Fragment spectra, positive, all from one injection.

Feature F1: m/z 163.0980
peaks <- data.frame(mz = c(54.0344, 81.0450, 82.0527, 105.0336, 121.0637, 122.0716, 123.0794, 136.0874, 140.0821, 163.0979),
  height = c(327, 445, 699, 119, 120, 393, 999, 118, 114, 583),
  label = c("C3H4N+", "C4H5N2+", NA, NA, "C6H7N3+•", "C6H8N3+", "C6H9N3+•", "C7H10N3+", NA, "C8H11N4+ (precursor)"))
Ion formula C8H11N4+; adduct and structure open. Eluted at 8.2 min.

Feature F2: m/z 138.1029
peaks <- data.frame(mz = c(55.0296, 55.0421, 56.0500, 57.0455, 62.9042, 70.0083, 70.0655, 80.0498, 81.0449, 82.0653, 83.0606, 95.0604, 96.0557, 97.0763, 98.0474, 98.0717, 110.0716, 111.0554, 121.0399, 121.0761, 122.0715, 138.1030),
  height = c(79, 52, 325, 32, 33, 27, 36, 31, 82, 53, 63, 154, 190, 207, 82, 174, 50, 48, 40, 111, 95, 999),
  label = c("C2H3N2+", NA, "C3H6N+", "C2H5N2+", NA, NA, "C4H8N+", "C5H6N+", "C4H5N2+", "C5H8N+", "C4H7N2+", "C5H7N2+", "C4H6N3+", "C5H9N2+", NA, "C4H8N3+", "C5H8N3+", NA, NA, "C7H9N2+", "C6H8N3+", "C7H12N3+ (precursor)"))
Ion formula C7H12N3+; adduct and structure open. Eluted at 8.2 min.

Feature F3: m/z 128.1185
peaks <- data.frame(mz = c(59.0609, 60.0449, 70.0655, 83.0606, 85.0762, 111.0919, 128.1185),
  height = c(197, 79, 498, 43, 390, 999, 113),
  label = c("C2H7N2+", NA, "C4H8N+", "C4H7N2+", "C4H9N2+", "C6H11N2+", "C6H14N3+ (precursor)"))
Ion formula C6H14N3+; adduct and structure open. Eluted at 8.2 min.
Possible structures for C6H13N3 [M+H]+ (probability): 2-(2-methyl-4,5-dihydroimidazol-1-yl)ethanamine, CC1=NCCN1CCN: 0.10; something else: 0.90

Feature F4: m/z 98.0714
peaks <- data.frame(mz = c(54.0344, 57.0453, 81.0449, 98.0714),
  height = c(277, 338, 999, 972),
  label = c("C3H4N+", "C2H5N2+", "C4H5N2+", "C4H8N3+ (precursor)"))
Ion formula C4H8N3+; adduct and structure open. Eluted at 8.2 min.

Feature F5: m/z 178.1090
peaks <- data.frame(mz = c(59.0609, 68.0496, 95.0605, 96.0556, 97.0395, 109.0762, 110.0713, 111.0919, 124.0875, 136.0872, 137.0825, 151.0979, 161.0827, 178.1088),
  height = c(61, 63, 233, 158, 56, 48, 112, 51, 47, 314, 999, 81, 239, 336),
  label = c("C2H7N2+", "C4H6N+", "C5H7N2+", "C4H6N3+", NA, "C6H9N2+", "C5H8N3+", "C6H11N2+", "C6H10N3+", "C7H10N3+", "C6H9N4+", "C7H11N4+", "C8H9N4+", "C8H12N5+ (precursor)"))
Ion formula C8H12N5+; adduct and structure open. Eluted at 8.2 min.

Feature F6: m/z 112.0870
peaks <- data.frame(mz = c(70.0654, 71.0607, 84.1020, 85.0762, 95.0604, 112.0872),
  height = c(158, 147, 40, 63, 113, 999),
  label = c("C4H8N+", "C3H7N2+", NA, "C4H9N2+", "C5H7N2+", "C5H10N3+ (precursor)"))
Ion formula C5H10N3+; adduct and structure open. Eluted at 8.2 min.

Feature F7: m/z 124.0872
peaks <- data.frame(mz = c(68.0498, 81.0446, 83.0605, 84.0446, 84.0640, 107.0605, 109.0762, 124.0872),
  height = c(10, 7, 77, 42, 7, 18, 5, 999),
  label = c("C4H6N+", "C4H5N2+", "C4H7N2+", NA, NA, "C6H7N2+", NA, "C6H10N3+ (precursor)"))
Ion formula C6H10N3+; adduct and structure open. Eluted at 8.3 min.

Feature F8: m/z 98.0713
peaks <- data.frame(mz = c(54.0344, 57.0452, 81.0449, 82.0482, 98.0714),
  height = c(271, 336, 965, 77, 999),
  label = c("C3H4N+", "C2H5N2+", "C4H5N2+", NA, "C4H8N3+ (precursor)"))
Ion formula C4H8N3+; adduct and structure open. Eluted at 8.3 min.

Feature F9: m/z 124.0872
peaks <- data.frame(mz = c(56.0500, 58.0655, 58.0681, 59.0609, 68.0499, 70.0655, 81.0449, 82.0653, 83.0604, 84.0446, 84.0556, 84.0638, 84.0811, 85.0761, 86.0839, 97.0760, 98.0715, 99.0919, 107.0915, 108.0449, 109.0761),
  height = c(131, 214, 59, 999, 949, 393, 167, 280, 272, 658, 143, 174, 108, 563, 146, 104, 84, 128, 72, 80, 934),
  label = c("C3H6N+", "C3H8N+", NA, "C2H7N2+", "C4H6N+", "C4H8N+", "C4H5N2+", "C5H8N+", "C4H7N2+", NA, "C3H6N3+", NA, "C5H10N+", "C4H9N2+", NA, "C5H9N2+", "C4H8N3+", NA, NA, NA, NA))
Ion formula C6H10N3+; adduct and structure open. Eluted at 8.3 min.

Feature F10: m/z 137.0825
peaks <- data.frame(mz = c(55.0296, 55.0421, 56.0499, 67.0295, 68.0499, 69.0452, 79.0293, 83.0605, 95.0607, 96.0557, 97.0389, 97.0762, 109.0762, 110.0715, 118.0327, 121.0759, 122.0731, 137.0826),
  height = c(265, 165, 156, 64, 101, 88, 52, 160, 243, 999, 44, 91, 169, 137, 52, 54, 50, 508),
  label = c("C2H3N2+", NA, "C3H6N+", "C3H3N2+", "C4H6N+", "C3H5N2+", "C4H3N2+", "C4H7N2+", "C5H7N2+", "C4H6N3+", NA, "C5H9N2+", NA, "C5H8N3+", NA, NA, NA, "C6H9N4+ (precursor)"))
Ion formula C6H9N4+; adduct and structure open. Eluted at 8.3 min.

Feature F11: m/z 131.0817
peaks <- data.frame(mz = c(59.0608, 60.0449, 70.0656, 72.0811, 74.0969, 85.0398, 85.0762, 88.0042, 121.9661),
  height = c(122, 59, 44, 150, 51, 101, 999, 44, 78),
  label = c("C2H7N2+", "C2H6NO+", "C4H8N+", "C4H10N+", NA, "C3H5N2O+", "C4H9N2+", NA, NA))
Likely formula C5H10N2O2 ([M+H]+, ion C5H11N2O2+). Likely class: Carboxylic acids and derivatives. Eluted at 8.3 min.
Possible structures for C5H10N2O2 [M+H]+ (probability): O=C(O)C1CCCNN1: 0.20; 1-amino-l-proline, NN1CCCC1C(=O)O: 0.06; piperazine-2-carboxylic acid, O=C(O)C1CNCCN1: 0.05; something else: 0.69

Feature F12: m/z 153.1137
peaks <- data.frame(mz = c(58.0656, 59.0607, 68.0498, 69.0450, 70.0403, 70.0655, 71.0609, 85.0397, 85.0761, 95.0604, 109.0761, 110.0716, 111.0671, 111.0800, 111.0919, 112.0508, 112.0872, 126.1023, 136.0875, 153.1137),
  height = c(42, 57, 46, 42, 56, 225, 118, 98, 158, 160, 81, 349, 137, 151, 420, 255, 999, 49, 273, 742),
  label = c("C3H8N+", "C2H7N2+", "C4H6N+", "C3H5N2+", NA, "C4H8N+", "C3H7N2+", NA, "C4H9N2+", "C5H7N2+", "C6H9N2+", "C5H8N3+", "C4H7N4+", NA, "C6H11N2+", NA, "C5H10N3+", "C6H12N3+", "C7H10N3+", "C7H13N4+ (precursor)"))
Ion formula C7H13N4+; adduct and structure open. Eluted at 8.3 min.

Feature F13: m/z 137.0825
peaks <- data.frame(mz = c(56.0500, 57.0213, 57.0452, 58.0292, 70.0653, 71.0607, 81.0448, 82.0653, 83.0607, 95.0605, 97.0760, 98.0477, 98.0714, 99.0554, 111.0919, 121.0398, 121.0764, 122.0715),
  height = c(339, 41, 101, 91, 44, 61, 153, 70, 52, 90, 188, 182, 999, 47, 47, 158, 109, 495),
  label = c("C3H6N+", NA, "C2H5N2+", NA, "C4H8N+", "C3H7N2+", "C4H5N2+", "C5H8N+", "C4H7N2+", "C5H7N2+", "C5H9N2+", NA, "C4H8N3+", NA, NA, NA, NA, NA))
Ion formula C6H9N4+; adduct and structure open. Eluted at 8.3 min.

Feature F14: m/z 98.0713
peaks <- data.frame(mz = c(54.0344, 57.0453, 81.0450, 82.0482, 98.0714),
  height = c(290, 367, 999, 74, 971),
  label = c("C3H4N+", "C2H5N2+", "C4H5N2+", NA, "C4H8N3+ (precursor)"))
Ion formula C4H8N3+; adduct and structure open. Eluted at 8.3 min.

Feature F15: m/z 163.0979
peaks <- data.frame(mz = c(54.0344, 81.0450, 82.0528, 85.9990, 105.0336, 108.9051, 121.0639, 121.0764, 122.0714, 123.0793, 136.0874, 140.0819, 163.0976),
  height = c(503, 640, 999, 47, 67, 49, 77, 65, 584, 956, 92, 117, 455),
  label = c("C3H4N+", "C4H5N2+", NA, NA, NA, NA, NA, "C7H9N2+", "C6H8N3+", "C6H9N3+•", "C7H10N3+", NA, "C8H11N4+ (precursor)"))
Ion formula C8H11N4+; adduct and structure open. Eluted at 8.3 min.

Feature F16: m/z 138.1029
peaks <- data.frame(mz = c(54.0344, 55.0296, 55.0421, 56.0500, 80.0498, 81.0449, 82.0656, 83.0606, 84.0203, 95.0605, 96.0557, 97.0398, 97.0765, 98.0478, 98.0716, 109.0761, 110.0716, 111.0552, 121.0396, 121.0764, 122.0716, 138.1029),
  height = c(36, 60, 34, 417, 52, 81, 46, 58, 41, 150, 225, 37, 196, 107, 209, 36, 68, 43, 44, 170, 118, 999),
  label = c("C3H4N+", "C2H3N2+", NA, "C3H6N+", "C5H6N+", "C4H5N2+", "C5H8N+", "C4H7N2+", NA, "C5H7N2+", "C4H6N3+", NA, "C5H9N2+", NA, "C4H8N3+", "C6H9N2+", "C5H8N3+", NA, NA, "C7H9N2+", "C6H8N3+", "C7H12N3+ (precursor)"))
Ion formula C7H12N3+; adduct and structure open. Eluted at 8.3 min.

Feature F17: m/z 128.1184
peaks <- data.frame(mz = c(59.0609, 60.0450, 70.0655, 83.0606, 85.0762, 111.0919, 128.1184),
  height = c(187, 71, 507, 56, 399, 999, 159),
  label = c("C2H7N2+", NA, "C4H8N+", "C4H7N2+", "C4H9N2+", "C6H11N2+", "C6H14N3+ (precursor)"))
Ion formula C6H14N3+; adduct and structure open. Eluted at 8.3 min.
Possible structures for C6H13N3 [M+H]+ (probability): 2-(2-methyl-4,5-dihydroimidazol-1-yl)ethanamine, CC1=NCCN1CCN: 0.10; something else: 0.90

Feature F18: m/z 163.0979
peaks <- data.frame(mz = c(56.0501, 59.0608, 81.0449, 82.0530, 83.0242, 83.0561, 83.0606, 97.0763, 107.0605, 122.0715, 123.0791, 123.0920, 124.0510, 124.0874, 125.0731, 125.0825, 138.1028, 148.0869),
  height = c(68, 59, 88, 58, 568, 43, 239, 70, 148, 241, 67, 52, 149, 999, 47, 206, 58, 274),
  label = c("C3H6N+", "C2H7N2+", "C4H5N2+", NA, NA, NA, "C4H7N2+", "C5H9N2+", "C6H7N2+", "C6H8N3+", NA, "C7H11N2+", NA, "C6H10N3+", NA, "C5H9N4+", NA, NA))
Ion formula C8H11N4+; adduct and structure open. Eluted at 8.3 min.

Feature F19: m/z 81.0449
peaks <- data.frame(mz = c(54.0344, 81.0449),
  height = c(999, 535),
  label = c("C3H4N+", "C4H5N2+ (precursor)"))
Ion formula C4H5N2+; adduct and structure open. May be an in-source fragment. Eluted at 8.3 min.

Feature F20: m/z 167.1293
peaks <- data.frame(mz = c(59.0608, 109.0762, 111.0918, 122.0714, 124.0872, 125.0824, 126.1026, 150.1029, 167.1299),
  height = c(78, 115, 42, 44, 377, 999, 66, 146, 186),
  label = c("C2H7N2+", "C6H9N2+", "C6H11N2+", "C6H8N3+", "C6H10N3+", "C5H9N4+", "C6H12N3+", "C8H12N3+", "C8H15N4+ (precursor)"))
Likely formula C8H14N4 ([M+H]+, ion C8H15N4+). Eluted at 8.3 min.

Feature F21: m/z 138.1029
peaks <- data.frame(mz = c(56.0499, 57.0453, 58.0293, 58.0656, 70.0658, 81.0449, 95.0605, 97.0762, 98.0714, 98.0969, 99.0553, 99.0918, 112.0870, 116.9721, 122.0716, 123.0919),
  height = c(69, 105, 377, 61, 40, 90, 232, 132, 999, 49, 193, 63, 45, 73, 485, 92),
  label = c("C3H6N+", "C2H5N2+", NA, "C3H8N+", "C4H8N+", "C4H5N2+", "C5H7N2+", "C5H9N2+", "C4H8N3+", "C6H12N+", NA, "C5H11N2+", "C5H10N3+", NA, "C6H8N3+", NA))
Ion formula C7H12N3+; adduct and structure open. Eluted at 8.3 min.

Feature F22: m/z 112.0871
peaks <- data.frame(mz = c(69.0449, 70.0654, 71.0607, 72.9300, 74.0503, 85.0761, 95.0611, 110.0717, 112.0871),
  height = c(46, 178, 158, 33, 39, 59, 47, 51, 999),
  label = c("C3H5N2+", "C4H8N+", "C3H7N2+", NA, NA, "C4H9N2+", "C5H7N2+", NA, "C5H10N3+ (precursor)"))
Ion formula C5H10N3+; adduct and structure open. Eluted at 8.3 min.

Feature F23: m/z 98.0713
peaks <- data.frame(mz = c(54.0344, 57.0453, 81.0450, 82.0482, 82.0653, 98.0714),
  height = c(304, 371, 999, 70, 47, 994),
  label = c("C3H4N+", "C2H5N2+", "C4H5N2+", NA, NA, "C4H8N3+ (precursor)"))
Ion formula C4H8N3+; adduct and structure open. Eluted at 8.4 min.

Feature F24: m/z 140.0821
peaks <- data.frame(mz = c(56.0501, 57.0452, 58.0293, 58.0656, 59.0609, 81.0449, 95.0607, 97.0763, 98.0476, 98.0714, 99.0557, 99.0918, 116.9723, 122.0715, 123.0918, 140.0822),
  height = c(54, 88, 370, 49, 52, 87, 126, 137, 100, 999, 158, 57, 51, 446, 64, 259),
  label = c("C3H6N+", "C2H5N2+", "C2H4NO+", "C3H8N+", "C2H7N2+", "C4H5N2+", "C5H7N2+", "C5H9N2+", NA, "C4H8N3+", "C4H7N2O+", NA, NA, "C6H8N3+", NA, "C6H10N3O+ (precursor)"))
Likely formula C6H9N3O ([M+H]+, ion C6H10N3O+). Eluted at 8.4 min.

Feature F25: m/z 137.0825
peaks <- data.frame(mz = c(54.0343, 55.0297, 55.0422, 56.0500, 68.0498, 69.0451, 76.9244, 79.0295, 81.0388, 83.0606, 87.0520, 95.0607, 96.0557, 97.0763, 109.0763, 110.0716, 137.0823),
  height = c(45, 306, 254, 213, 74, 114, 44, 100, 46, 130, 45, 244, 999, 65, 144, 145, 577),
  label = c("C3H4N+", "C2H3N2+", NA, "C3H6N+", "C4H6N+", "C3H5N2+", NA, "C4H3N2+", NA, "C4H7N2+", NA, "C5H7N2+", "C4H6N3+", "C5H9N2+", NA, "C5H8N3+", "C6H9N4+ (precursor)"))
Ion formula C6H9N4+; adduct and structure open. Eluted at 8.4 min.

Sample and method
Sample origin: Homo sapiens
Acquired on: Q Exactive
Study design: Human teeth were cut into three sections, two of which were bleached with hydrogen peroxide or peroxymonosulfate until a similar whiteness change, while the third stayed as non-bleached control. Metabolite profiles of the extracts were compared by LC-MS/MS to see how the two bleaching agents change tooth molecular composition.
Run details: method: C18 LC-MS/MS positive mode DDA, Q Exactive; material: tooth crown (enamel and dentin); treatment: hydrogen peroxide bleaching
Project: phase 3 300 human teeth samples
Accession: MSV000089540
